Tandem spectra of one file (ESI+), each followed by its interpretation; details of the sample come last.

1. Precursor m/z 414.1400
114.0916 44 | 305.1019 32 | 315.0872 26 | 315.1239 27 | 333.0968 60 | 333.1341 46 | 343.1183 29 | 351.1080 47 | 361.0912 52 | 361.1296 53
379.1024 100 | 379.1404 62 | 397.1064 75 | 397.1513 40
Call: Composition C18H24NO10+; not identified further. Elutes at 1.9 min.
Assigned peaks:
  305.1019 = C16H17O6+ (C2H7NO4 lost)
  315.0872 = C17H15O6+ (CH9NO4 lost)
  333.0968 = C17H17O7+ (CH7NO3 lost)
  351.1080 = C17H19O8+ (CH5NO2 lost)
  361.0912 = C18H17O8+ (2 H2O + NH3 lost)
  379.1024 = C18H19O9+ (H2O + NH3 lost)

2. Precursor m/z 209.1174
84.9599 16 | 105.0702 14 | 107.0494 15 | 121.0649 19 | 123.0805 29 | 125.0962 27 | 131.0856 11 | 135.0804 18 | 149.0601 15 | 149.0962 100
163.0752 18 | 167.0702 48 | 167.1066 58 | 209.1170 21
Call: Composition C12H17O3+; not identified further. Elutes at 2.0 min.
Assigned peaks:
  105.0702 = C8H9+ (C4H8O3 lost)
  107.0494 = C7H7O+ (C5H10O2 lost)
  121.0649 = C8H9O+ (C4H8O2 lost)
  125.0962 = C8H13O+ (C4H4O2 lost)
  131.0856 = C10H11+ (C2H6O3 lost)
  135.0804 = C9H11O+ (C3H6O2 lost)
  149.0601 = C9H9O2+ (C3H8O lost)
  149.0962 = C10H13O+ (C2H4O2 lost)
  163.0752 = C10H11O2+ (C2H6O lost)
  167.0702 = C9H11O3+ (C3H6 lost)
  167.1066 = C10H15O2+ (C2H2O lost)
  209.1170 = C12H17O3+ (precursor)

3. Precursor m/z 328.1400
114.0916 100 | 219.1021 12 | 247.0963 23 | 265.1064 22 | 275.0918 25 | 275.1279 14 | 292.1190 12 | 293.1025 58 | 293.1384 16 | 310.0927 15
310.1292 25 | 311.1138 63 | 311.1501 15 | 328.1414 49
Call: Composition C15H22NO7+; not identified further. Elutes at 2.0 min.
Assigned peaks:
  219.1021 = C13H15O3+ (C2H7NO4 lost)
  247.0963 = C14H15O4+ (CH7NO3 lost)
  265.1064 = C14H17O5+ (CH5NO2 lost)
  275.0918 = C15H15O5+ (2 H2O + NH3 lost)
  292.1190 = C15H18NO5+ (2 H2O lost)
  293.1025 = C15H17O6+ (H2O + NH3 lost)
  310.1292 = C15H20NO6+ (H2O lost)
  311.1138 = C15H19O7+ (NH3 lost)
  328.1414 = C15H22NO7+ (precursor)

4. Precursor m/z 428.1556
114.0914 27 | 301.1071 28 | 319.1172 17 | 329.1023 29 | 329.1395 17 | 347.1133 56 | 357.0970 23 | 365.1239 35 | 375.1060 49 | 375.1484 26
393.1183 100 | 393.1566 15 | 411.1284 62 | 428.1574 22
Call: Composition C19H26NO10+; not identified further. Elutes at 2.1 min.
Assigned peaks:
  301.1071 = C17H17O5+ (C2H9NO5 lost)
  319.1172 = C17H19O6+ (C2H7NO4 lost)
  329.1023 = C18H17O6+ (CH9NO4 lost)
  347.1133 = C18H19O7+ (CH7NO3 lost)
  357.0970 = C19H17O7+ (H9NO3 lost)
  365.1239 = C18H21O8+ (CH5NO2 lost)
  393.1183 = C19H21O9+ (H2O + NH3 lost)
  411.1284 = C19H23O10+ (NH3 lost)
  428.1574 = C19H26NO10+ (precursor)

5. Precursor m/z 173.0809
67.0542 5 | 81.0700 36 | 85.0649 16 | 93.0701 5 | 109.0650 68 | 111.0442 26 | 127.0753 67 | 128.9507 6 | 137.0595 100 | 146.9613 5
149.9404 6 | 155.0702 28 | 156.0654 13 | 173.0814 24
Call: Composition C8H13O4+; not identified further. Elutes at 2.1 min.
Assigned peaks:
  67.0542 = C5H7+ (C3H6O4 lost)
  81.0700 = C6H9+ (C2H4O4 lost)
  85.0649 = C5H9O+ (C3H4O3 lost)
  93.0701 = C7H9+ (CH4O4 lost)
  109.0650 = C7H9O+ (CH2O2 + H2O lost)
  111.0442 = C6H7O2+ (C2H6O2 lost)
  127.0753 = C7H11O2+ (CH2O2 lost)
  137.0595 = C8H9O2+ (2 H2O lost)
  155.0702 = C8H11O3+ (H2O lost)
  173.0814 = C8H13O4+ (precursor)

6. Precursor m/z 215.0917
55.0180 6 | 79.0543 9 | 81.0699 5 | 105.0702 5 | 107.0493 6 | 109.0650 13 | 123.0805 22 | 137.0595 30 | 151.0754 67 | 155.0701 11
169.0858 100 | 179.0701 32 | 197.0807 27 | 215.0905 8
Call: Composition C10H15O5+; not identified further. Elutes at 2.1 min.
Assigned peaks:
  55.0180 = C3H3O+ (C7H12O4 lost)
  79.0543 = C6H7+ (C4H8O5 lost)
  81.0699 = C6H9+ (C4H6O5 lost)
  105.0702 = C8H9+ (C2H6O5 lost)
  107.0493 = C7H7O+ (C3H8O4 lost)
  109.0650 = C7H9O+ (C3H6O4 lost)
  137.0595 = C8H9O2+ (C2H6O3 lost)
  151.0754 = C9H11O2+ (CH2O2 + H2O lost)
  155.0701 = C8H11O3+ (C2H4O2 lost)
  169.0858 = C9H13O3+ (CH2O2 lost)
  179.0701 = C10H11O3+ (2 H2O lost)
  197.0807 = C10H13O4+ (H2O lost)
  215.0905 = C10H15O5+ (precursor)

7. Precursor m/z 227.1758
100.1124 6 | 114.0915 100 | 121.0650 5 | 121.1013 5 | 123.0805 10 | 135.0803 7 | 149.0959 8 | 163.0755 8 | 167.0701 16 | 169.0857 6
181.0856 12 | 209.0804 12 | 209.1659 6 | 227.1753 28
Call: Composition C12H23N2O2+; not identified further. Elutes at 2.2 min.
Assigned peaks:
  100.1124 = C6H14N+ (C6H9NO2 lost)
  114.0915 = C6H12NO+ (C6H11NO lost)
  121.0650 = C8H9O+ (C4H14N2O lost)
  135.0803 = C9H11O+ (C3H12N2O lost)
  149.0959 = C10H13O+ (C2H10N2O lost)
  209.1659 = C12H21N2O+ (H2O lost)
  227.1753 = C12H23N2O2+ (precursor)

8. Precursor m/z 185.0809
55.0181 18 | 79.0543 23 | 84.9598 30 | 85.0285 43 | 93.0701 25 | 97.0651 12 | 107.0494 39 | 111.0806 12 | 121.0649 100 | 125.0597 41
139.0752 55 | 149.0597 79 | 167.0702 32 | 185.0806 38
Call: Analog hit: Hydroxyphenyllactic acid | O=C(O)C(O)Cc1ccc(O)cc1 | [M+H]+ | delta +2.0157 | +H2. Formula C9H12O4, [M+H]+. The scaffold is a hypothesis. Elutes at 2.2 min.
Assigned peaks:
  79.0543 = C6H7+ (C3H6O4 lost)
  85.0285 = C4H5O2+ (C5H8O2 lost)
  93.0701 = C7H9+ (C2H4O4 lost)
  97.0651 = C6H9O+ (C3H4O3 lost)
  107.0494 = C7H7O+ (C2H6O3 lost)
  111.0806 = C7H11O+ (C2H2O3 lost)
  121.0649 = C8H9O+ (CH2O2 + H2O lost)
  125.0597 = C7H9O2+ (C2H4O2 lost)
  139.0752 = C8H11O2+ (CH2O2 lost)
  149.0597 = C9H9O2+ (2 H2O lost)
  167.0702 = C9H11O3+ (H2O lost)
  185.0806 = C9H13O4+ (precursor)

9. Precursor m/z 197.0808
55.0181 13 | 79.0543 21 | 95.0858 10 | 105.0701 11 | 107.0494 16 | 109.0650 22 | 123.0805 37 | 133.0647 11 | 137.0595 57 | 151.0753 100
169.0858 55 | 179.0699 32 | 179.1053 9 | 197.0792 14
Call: Composition C10H13O4+; not identified further. Elutes at 2.2 min.
Assigned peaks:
  55.0181 = C3H3O+ (C7H10O3 lost)
  79.0543 = C6H7+ (C4H6O4 lost)
  95.0858 = C7H11+ (C3H2O4 lost)
  105.0701 = C8H9+ (C2H4O4 lost)
  107.0494 = C7H7O+ (C3H6O3 lost)
  109.0650 = C7H9O+ (C3H4O3 lost)
  133.0647 = C9H9O+ (CH2O2 + H2O lost)
  137.0595 = C8H9O2+ (C2H4O2 lost)
  151.0753 = C9H11O2+ (CH2O2 lost)
  169.0858 = C9H13O3+ (CO lost)
  179.0699 = C10H11O3+ (H2O lost)
  197.0792 = C10H13O4+ (precursor)

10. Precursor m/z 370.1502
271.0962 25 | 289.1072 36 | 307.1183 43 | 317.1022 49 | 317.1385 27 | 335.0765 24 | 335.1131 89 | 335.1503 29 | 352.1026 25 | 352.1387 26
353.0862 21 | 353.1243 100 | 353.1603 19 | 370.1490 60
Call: Composition C17H24NO8+; not identified further. Elutes at 2.2 min.
Assigned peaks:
  271.0962 = C16H15O4+ (CH9NO4 lost)
  289.1072 = C16H17O5+ (CH7NO3 lost)
  307.1183 = C16H19O6+ (CH5NO2 lost)
  317.1022 = C17H17O6+ (2 H2O + NH3 lost)
  335.1131 = C17H19O7+ (H2O + NH3 lost)
  352.1387 = C17H22NO7+ (H2O lost)
  353.1243 = C17H21O8+ (NH3 lost)
  370.1490 = C17H24NO8+ (precursor)

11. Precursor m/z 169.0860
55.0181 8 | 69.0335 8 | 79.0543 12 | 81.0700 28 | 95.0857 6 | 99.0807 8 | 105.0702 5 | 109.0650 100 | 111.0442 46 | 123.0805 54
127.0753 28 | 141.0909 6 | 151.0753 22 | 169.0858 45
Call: Level 3: related to the [M+H-H2O]+ ion of 3-hydroxy-4,6-nonadienoic acid, CCC=CC=CC(O)CC(=O)O, with +O (+15.9949 Da). That gives C9H13O3+. The formula is firmer than the structure. May be an in-source fragment of scan 9. Elutes at 2.2 min.
Assigned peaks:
  55.0181 = C3H3O+ (C6H10O2 lost)
  69.0335 = C4H5O+ (C5H8O2 lost)
  79.0543 = C6H7+ (C3H6O3 lost)
  81.0700 = C6H9+ (C3H4O3 lost)
  105.0702 = C8H9+ (CH2O2 + H2O lost)
  109.0650 = C7H9O+ (C2H4O2 lost)
  111.0442 = C6H7O2+ (C3H6O lost)
  127.0753 = C7H11O2+ (C2H2O lost)
  151.0753 = C9H11O2+ (H2O lost)
  169.0858 = C9H13O3+ (precursor)

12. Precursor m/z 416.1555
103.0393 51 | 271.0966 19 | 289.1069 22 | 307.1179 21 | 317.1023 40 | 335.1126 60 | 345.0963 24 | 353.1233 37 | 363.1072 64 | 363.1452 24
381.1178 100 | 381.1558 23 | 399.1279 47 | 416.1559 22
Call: Likely formula C18H22O10 ([M+NH4]+, ion C18H26NO10+). Elutes at 2.2 min.
Assigned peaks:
  103.0393 = C4H7O3+
  271.0966 = C16H15O4+ (C2H11NO6 lost)
  289.1069 = C16H17O5+ (C2H9NO5 lost)
  307.1179 = C16H19O6+ (C2H7NO4 lost)
  317.1023 = C17H17O6+ (CH9NO4 lost)
  335.1126 = C17H19O7+ (CH7NO3 lost)
  345.0963 = C18H17O7+ (H9NO3 lost)
  353.1233 = C17H21O8+ (CH5NO2 lost)
  363.1072 = C18H19O8+ (2 H2O + NH3 lost)
  381.1178 = C18H21O9+ (H2O + NH3 lost)
  399.1279 = C18H23O10+ (NH3 lost)
  416.1559 = C18H26NO10+ (precursor)

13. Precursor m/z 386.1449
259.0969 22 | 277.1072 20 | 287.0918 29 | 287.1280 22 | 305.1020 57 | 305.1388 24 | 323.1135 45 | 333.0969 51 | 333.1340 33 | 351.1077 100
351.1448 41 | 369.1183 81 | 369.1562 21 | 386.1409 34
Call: Composition C17H24NO9+; not identified further. Elutes at 2.2 min.
Assigned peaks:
  259.0969 = C15H15O4+ (C2H9NO5 lost)
  277.1072 = C15H17O5+ (C2H7NO4 lost)
  287.0918 = C16H15O5+ (CH9NO4 lost)
  305.1020 = C16H17O6+ (CH7NO3 lost)
  323.1135 = C16H19O7+ (CH5NO2 lost)
  333.0969 = C17H17O7+ (2 H2O + NH3 lost)
  351.1077 = C17H19O8+ (H2O + NH3 lost)
  369.1183 = C17H21O9+ (NH3 lost)
  386.1409 = C17H24NO9+ (precursor)

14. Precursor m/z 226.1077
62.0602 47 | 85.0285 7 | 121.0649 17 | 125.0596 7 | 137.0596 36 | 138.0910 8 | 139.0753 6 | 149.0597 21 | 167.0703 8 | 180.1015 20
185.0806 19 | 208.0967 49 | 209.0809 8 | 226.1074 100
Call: Composition C11H16NO4+; not identified further. Elutes at 2.2 min.
Assigned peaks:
  62.0602 = C2H8NO+ (C9H8O3 lost)
  85.0285 = C4H5O2+ (C7H11NO2 lost)
  121.0649 = C8H9O+ (C3H7NO3 lost)
  125.0596 = C7H9O2+ (C4H7NO2 lost)
  137.0596 = C8H9O2+ (C3H7NO2 lost)
  138.0910 = C8H12NO+ (C3H4O3 lost)
  139.0753 = C8H11O2+ (C3H5NO2 lost)
  149.0597 = C9H9O2+ (C2H7NO2 lost)
  167.0703 = C9H11O3+ (C2H5NO lost)
  180.1015 = C10H14NO2+ (CH2O2 lost)
  185.0806 = C9H13O4+ (C2H3N lost)
  208.0967 = C11H14NO3+ (H2O lost)
  209.0809 = C11H13O4+ (NH3 lost)
  226.1074 = C11H16NO4+ (precursor)

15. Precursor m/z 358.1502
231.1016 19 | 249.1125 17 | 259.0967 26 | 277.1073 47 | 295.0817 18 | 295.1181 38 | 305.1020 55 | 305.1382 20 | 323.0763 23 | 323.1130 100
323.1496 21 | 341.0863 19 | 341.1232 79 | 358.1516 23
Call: Composition C16H24NO8+; not identified further. Elutes at 2.3 min.
Assigned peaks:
  231.1016 = C14H15O3+ (C2H9NO5 lost)
  249.1125 = C14H17O4+ (C2H7NO4 lost)
  259.0967 = C15H15O4+ (CH9NO4 lost)
  277.1073 = C15H17O5+ (CH7NO3 lost)
  295.0817 = C14H15O7+ (C2H9NO lost)
  295.1181 = C15H19O6+ (CH5NO2 lost)
  305.1020 = C16H17O6+ (2 H2O + NH3 lost)
  323.1130 = C16H19O7+ (H2O + NH3 lost)
  341.1232 = C16H21O8+ (NH3 lost)
  358.1516 = C16H24NO8+ (precursor)

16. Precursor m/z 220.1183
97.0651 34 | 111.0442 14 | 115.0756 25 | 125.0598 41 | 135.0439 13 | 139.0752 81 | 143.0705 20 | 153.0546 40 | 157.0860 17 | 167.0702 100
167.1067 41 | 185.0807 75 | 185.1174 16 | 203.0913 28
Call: Composition C9H18NO5+; not identified further. Elutes at 2.3 min.
Assigned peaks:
  97.0651 = C6H9O+ (C3H9NO4 lost)
  111.0442 = C6H7O2+ (C3H11NO3 lost)
  115.0756 = C6H11O2+ (C3H7NO3 lost)
  125.0598 = C7H9O2+ (C2H9NO3 lost)
  135.0439 = C8H7O2+ (CH11NO3 lost)
  139.0752 = C8H11O2+ (CH7NO3 lost)
  143.0705 = C7H11O3+ (C2H7NO2 lost)
  153.0546 = C8H9O3+ (CH9NO2 lost)
  157.0860 = C8H13O3+ (CH5NO2 lost)
  167.0702 = C9H11O3+ (2 H2O + NH3 lost)
  185.0807 = C9H13O4+ (H2O + NH3 lost)
  203.0913 = C9H15O5+ (NH3 lost)

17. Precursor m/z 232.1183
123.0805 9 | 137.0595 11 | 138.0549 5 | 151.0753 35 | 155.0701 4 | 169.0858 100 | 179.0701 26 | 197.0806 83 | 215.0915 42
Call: Composition C10H18NO5+; not identified further. Elutes at 2.3 min.
Assigned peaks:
  137.0595 = C8H9O2+ (C2H9NO3 lost)
  151.0753 = C9H11O2+ (CH7NO3 lost)
  155.0701 = C8H11O3+ (C2H7NO2 lost)
  169.0858 = C9H13O3+ (CH5NO2 lost)
  179.0701 = C10H11O3+ (2 H2O + NH3 lost)
  197.0806 = C10H13O4+ (H2O + NH3 lost)
  215.0915 = C10H15O5+ (NH3 lost)

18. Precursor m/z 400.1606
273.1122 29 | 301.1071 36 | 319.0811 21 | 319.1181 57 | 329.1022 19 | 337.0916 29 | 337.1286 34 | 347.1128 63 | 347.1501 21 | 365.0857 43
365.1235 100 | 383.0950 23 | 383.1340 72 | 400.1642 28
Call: Likely formula C18H22O9 ([M+NH4]+, ion C18H26NO9+). Elutes at 2.3 min.
Assigned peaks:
  273.1122 = C16H17O4+ (C2H9NO5 lost)
  301.1071 = C17H17O5+ (CH9NO4 lost)
  319.0811 = C16H15O7+ (C2H11NO2 lost)
  319.1181 = C17H19O6+ (CH7NO3 lost)
  329.1022 = C18H17O6+ (H9NO3 lost)
  337.0916 = C16H17O8+ (C2H9NO lost)
  337.1286 = C17H21O7+ (CH5NO2 lost)
  347.1128 = C18H19O7+ (2 H2O + NH3 lost)
  365.1235 = C18H21O8+ (H2O + NH3 lost)
  383.1340 = C18H23O9+ (NH3 lost)
  400.1642 = C18H26NO9+ (precursor)

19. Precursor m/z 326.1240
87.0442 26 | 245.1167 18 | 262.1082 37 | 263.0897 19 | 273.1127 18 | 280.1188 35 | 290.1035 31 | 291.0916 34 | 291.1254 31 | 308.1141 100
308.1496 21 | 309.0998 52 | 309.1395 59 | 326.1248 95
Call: Composition C15H20NO7+; not identified further. Elutes at 2.3 min.
Assigned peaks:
  87.0442 = C4H7O2+
  262.1082 = C14H16NO4+ (CH2O2 + H2O lost)
  280.1188 = C14H18NO5+ (CH2O2 lost)
  290.1035 = C15H16NO5+ (2 H2O lost)
  308.1141 = C15H18NO6+ (H2O lost)
  326.1248 = C15H20NO7+ (precursor)

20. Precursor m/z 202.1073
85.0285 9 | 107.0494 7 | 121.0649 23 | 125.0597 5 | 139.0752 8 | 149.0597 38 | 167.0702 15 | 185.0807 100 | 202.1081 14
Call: Likely formula C9H12O4 ([M+NH4]+, ion C9H16NO4+). Elutes at 2.3 min.
Structure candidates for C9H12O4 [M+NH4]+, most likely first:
  O=C1CCC(CC2CCC(=O)O2)O1 (in silico): 16%
  2-methylidene-4-(5-oxooxolan-2-yl)butanoic acid, C=C(CCC1CCC(=O)O1)C(=O)O: 3%
  not listed: 81%
Assigned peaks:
  85.0285 = C4H5O2+ (C5H11NO2 lost)
  107.0494 = C7H7O+ (C2H9NO3 lost)
  121.0649 = C8H9O+ (CH7NO3 lost)
  125.0597 = C7H9O2+ (C2H7NO2 lost)
  139.0752 = C8H11O2+ (CH5NO2 lost)
  149.0597 = C9H9O2+ (2 H2O + NH3 lost)
  167.0702 = C9H11O3+ (H2O + NH3 lost)
  185.0807 = C9H13O4+ (NH3 lost)
  202.1081 = C9H16NO4+ (precursor)

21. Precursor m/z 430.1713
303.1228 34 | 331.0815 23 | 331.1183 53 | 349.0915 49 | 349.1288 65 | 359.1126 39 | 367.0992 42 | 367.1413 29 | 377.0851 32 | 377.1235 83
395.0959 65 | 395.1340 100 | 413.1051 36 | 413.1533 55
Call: Likely formula C19H24O10 ([M+NH4]+, ion C19H28NO10+). Elutes at 2.3 min.
Assigned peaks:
  303.1228 = C17H19O5+ (C2H9NO5 lost)
  331.0815 = C17H15O7+ (C2H13NO3 lost)
  331.1183 = C18H19O6+ (CH9NO4 lost)
  349.0915 = C17H17O8+ (C2H11NO2 lost)
  349.1288 = C18H21O7+ (CH7NO3 lost)
  359.1126 = C19H19O7+ (H9NO3 lost)
  377.1235 = C19H21O8+ (2 H2O + NH3 lost)
  395.1340 = C19H23O9+ (H2O + NH3 lost)

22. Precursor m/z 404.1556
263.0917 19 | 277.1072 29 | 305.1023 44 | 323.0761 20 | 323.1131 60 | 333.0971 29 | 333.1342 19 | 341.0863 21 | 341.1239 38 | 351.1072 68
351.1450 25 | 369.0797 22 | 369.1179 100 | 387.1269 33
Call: Likely formula C17H22O10 ([M+NH4]+, ion C17H26NO10+). Elutes at 2.3 min.
Assigned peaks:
  263.0917 = C14H15O5+ (C3H11NO5 lost)
  277.1072 = C15H17O5+ (C2H9NO5 lost)
  305.1023 = C16H17O6+ (CH9NO4 lost)
  323.0761 = C15H15O8+ (C2H11NO2 lost)
  323.1131 = C16H19O7+ (CH7NO3 lost)
  333.0971 = C17H17O7+ (H9NO3 lost)
  341.0863 = C15H17O9+ (C2H9NO lost)
  341.1239 = C16H21O8+ (CH5NO2 lost)
  351.1072 = C17H19O8+ (2 H2O + NH3 lost)
  369.1179 = C17H21O9+ (H2O + NH3 lost)

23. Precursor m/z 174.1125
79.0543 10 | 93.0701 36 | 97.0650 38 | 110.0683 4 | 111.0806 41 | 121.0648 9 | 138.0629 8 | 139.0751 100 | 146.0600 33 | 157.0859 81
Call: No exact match. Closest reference: gamma-Octanolactone, CCCCC1CCC(=O)O1 ([M+NH4]+ 160.1332), shifted by +13.9793 (+O -H2). Likely C8H12O3, observed as [M+NH4]+. Treat the relationship as a lead only. Elutes at 2.3 min.
Assigned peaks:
  79.0543 = C6H7+ (C2H9NO3 lost)
  97.0650 = C6H9O+ (C2H7NO2 lost)
  111.0806 = C7H11O+ (CH5NO2 lost)
  121.0648 = C8H9O+ (2 H2O + NH3 lost)
  139.0751 = C8H11O2+ (H2O + NH3 lost)
  157.0859 = C8H13O3+ (NH3 lost)

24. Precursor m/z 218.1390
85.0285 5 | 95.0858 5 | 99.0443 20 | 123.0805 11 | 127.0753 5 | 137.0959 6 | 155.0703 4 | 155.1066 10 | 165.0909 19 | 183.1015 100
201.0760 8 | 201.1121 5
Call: Likely formula C10H16O4 ([M+NH4]+, ion C10H20NO4+). Elutes at 2.3 min.
Structure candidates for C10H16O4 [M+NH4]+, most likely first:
  6,9-dioxo-decanoic acid, CC(=O)CCC(=O)CCCCC(=O)O: 17%
  not listed: 83%
Assigned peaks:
  85.0285 = C4H5O2+ (C6H15NO2 lost)
  95.0858 = C7H11+ (C3H9NO4 lost)
  99.0443 = C5H7O2+ (C5H13NO2 lost)
  127.0753 = C7H11O2+ (C3H9NO2 lost)
  137.0959 = C9H13O+ (CH7NO3 lost)
  155.0703 = C8H11O3+ (C2H9NO lost)
  155.1066 = C9H15O2+ (CH5NO2 lost)
  165.0909 = C10H13O2+ (2 H2O + NH3 lost)
  183.1015 = C10H15O3+ (H2O + NH3 lost)
  201.1121 = C10H17O4+ (NH3 lost)

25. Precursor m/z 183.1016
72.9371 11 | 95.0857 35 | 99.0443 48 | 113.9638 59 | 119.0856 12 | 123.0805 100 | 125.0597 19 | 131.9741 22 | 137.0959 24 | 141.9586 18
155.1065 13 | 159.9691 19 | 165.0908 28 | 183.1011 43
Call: Composition C10H15O3+; not identified further. Elutes at 2.4 min.
Assigned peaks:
  95.0857 = C7H11+ (C3H4O3 lost)
  99.0443 = C5H7O2+ (C5H8O lost)
  119.0856 = C9H11+ (CH2O2 + H2O lost)
  125.0597 = C7H9O2+ (C3H6O lost)
  137.0959 = C9H13O+ (CH2O2 lost)
  155.1065 = C9H15O2+ (CO lost)
  165.0908 = C10H13O2+ (H2O lost)
  183.1011 = C10H15O3+ (precursor)

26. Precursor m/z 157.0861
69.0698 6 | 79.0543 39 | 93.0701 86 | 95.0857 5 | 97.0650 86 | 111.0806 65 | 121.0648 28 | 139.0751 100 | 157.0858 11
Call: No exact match. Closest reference: Terrein, CC=CC1=CC(=O)C(O)C1O ([M+H]+ 155.0703), shifted by +2.0157 (+H2). Formula C8H12O3, [M+H]+. Treat the relationship as a lead only. Possibly an in-source product of scan 23. Elutes at 2.4 min.
Assigned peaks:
  79.0543 = C6H7+ (C2H6O3 lost)
  93.0701 = C7H9+ (CH2O2 + H2O lost)
  95.0857 = C7H11+ (CH2O3 lost)
  97.0650 = C6H9O+ (C2H4O2 lost)
  111.0806 = C7H11O+ (CH2O2 lost)
  121.0648 = C8H9O+ (2 H2O lost)
  139.0751 = C8H11O2+ (H2O lost)
  157.0858 = C8H13O3+ (precursor)

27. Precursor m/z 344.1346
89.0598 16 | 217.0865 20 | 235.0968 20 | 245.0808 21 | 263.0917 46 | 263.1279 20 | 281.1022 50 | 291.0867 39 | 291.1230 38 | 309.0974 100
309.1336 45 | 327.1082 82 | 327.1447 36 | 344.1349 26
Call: Composition C15H22NO8+; not identified further. Elutes at 2.4 min.
Assigned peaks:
  89.0598 = C4H9O2+
  217.0865 = C13H13O3+ (C2H9NO5 lost)
  235.0968 = C13H15O4+ (C2H7NO4 lost)
  245.0808 = C14H13O4+ (CH9NO4 lost)
  263.0917 = C14H15O5+ (CH7NO3 lost)
  281.1022 = C14H17O6+ (CH5NO2 lost)
  291.0867 = C15H15O6+ (2 H2O + NH3 lost)
  309.0974 = C15H17O7+ (H2O + NH3 lost)
  327.1082 = C15H19O8+ (NH3 lost)
  344.1349 = C15H22NO8+ (precursor)

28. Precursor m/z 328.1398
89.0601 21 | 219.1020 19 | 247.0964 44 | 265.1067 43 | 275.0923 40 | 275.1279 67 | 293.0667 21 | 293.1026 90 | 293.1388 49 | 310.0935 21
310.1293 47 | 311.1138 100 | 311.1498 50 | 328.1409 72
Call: Composition C15H22NO7+; not identified further. Elutes at 2.4 min.
Assigned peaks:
  89.0601 = C4H9O2+
  219.1020 = C13H15O3+ (C2H7NO4 lost)
  247.0964 = C14H15O4+ (CH7NO3 lost)
  265.1067 = C14H17O5+ (CH5NO2 lost)
  275.0923 = C15H15O5+ (2 H2O + NH3 lost)
  293.1026 = C15H17O6+ (H2O + NH3 lost)
  310.1293 = C15H20NO6+ (H2O lost)
  311.1138 = C15H19O7+ (NH3 lost)
  328.1409 = C15H22NO7+ (precursor)

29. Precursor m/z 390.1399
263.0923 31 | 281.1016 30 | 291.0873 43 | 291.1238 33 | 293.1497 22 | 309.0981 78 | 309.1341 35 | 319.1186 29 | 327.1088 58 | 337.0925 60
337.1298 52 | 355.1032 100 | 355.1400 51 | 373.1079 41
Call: Likely formula C16H20O10 ([M+NH4]+, ion C16H24NO10+). Elutes at 2.4 min.
Assigned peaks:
  263.0923 = C14H15O5+ (C2H9NO5 lost)
  281.1016 = C14H17O6+ (C2H7NO4 lost)
  291.0873 = C15H15O6+ (CH9NO4 lost)
  309.0981 = C15H17O7+ (CH7NO3 lost)
  327.1088 = C15H19O8+ (CH5NO2 lost)
  337.0925 = C16H17O8+ (2 H2O + NH3 lost)
  355.1032 = C16H19O9+ (H2O + NH3 lost)

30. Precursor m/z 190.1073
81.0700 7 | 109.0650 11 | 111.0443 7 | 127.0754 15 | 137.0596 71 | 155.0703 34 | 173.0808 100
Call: Composition C8H16NO4+; not identified further. Elutes at 2.4 min.
Assigned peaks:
  81.0700 = C6H9+ (C2H7NO4 lost)
  109.0650 = C7H9O+ (CH7NO3 lost)
  111.0443 = C6H7O2+ (C2H9NO2 lost)
  127.0754 = C7H11O2+ (CH5NO2 lost)
  137.0596 = C8H9O2+ (2 H2O + NH3 lost)
  155.0703 = C8H11O3+ (H2O + NH3 lost)
  173.0808 = C8H13O4+ (NH3 lost)

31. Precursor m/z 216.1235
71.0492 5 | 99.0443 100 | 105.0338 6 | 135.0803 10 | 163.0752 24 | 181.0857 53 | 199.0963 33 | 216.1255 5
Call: Composition C10H18NO4+; not identified further. Elutes at 2.6 min.
Assigned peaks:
  71.0492 = C4H7O+ (C6H11NO3 lost)
  99.0443 = C5H7O2+ (C5H11NO2 lost)
  105.0338 = C7H5O+ (C3H13NO3 lost)
  135.0803 = C9H11O+ (CH7NO3 lost)
  163.0752 = C10H11O2+ (2 H2O + NH3 lost)
  181.0857 = C10H13O3+ (H2O + NH3 lost)
  199.0963 = C10H15O4+ (NH3 lost)
  216.1255 = C10H18NO4+ (precursor)

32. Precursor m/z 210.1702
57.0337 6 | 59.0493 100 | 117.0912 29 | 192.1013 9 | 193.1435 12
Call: Likely formula C9H20O4 ([M+NH4]+, ion C9H24NO4+). Elutes at 2.6 min.
Structure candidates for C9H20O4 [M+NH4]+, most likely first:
  1-[2-(2-hydroxypropoxy)propoxy]propan-2-ol, CC(O)COCC(C)OCC(C)O: 14%
  3-[3-(3-hydroxypropoxy)propoxy]propan-1-ol, OCCCOCCCOCCCO: 12%
  2-[2-(2-hydroxypropoxy)propoxy]propan-1-ol, CC(O)COC(C)COC(C)CO: 7%
  not listed: 67%
Assigned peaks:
  57.0337 = C3H5O+ (C6H19NO3 lost)
  59.0493 = C3H7O+ (C6H17NO3 lost)
  117.0912 = C6H13O2+ (C3H11NO2 lost)
  193.1435 = C9H21O4+ (NH3 lost)

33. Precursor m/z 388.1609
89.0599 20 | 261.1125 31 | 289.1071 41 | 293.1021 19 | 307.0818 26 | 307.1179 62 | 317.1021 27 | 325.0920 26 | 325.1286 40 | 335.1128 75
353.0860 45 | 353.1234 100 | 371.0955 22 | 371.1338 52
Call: Likely formula C17H22O9 ([M+NH4]+, ion C17H26NO9+). Elutes at 2.6 min.
Assigned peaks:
  89.0599 = C4H9O2+
  261.1125 = C15H17O4+ (C2H9NO5 lost)
  289.1071 = C16H17O5+ (CH9NO4 lost)
  293.1021 = C15H17O6+ (C2H9NO3 lost)
  307.0818 = C15H15O7+ (C2H11NO2 lost)
  307.1179 = C16H19O6+ (CH7NO3 lost)
  317.1021 = C17H17O6+ (H9NO3 lost)
  325.0920 = C15H17O8+ (C2H9NO lost)
  325.1286 = C16H21O7+ (CH5NO2 lost)
  335.1128 = C17H19O7+ (2 H2O + NH3 lost)
  353.1234 = C17H21O8+ (H2O + NH3 lost)
  371.1338 = C17H23O9+ (NH3 lost)

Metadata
Source given for the study: environmental samples
Instrument: Q Exactive
Preparation in this study: Seawater (200 L) filtered, acidified, solid phase extracted (PPL), eluted; analysed by LC-MS/MS in positive mode, data-dependent acquisition, Q Exactive.
Run details: method: positive mode, MS2 DDA, Q Exactive; material: surface seawater dissolved organic matter; extract: solid phase extraction (PPL); setting: pier surface seawater
Project: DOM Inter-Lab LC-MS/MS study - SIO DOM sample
Keywords: DOM, LC-MS/MS, Inter-Lab comparison
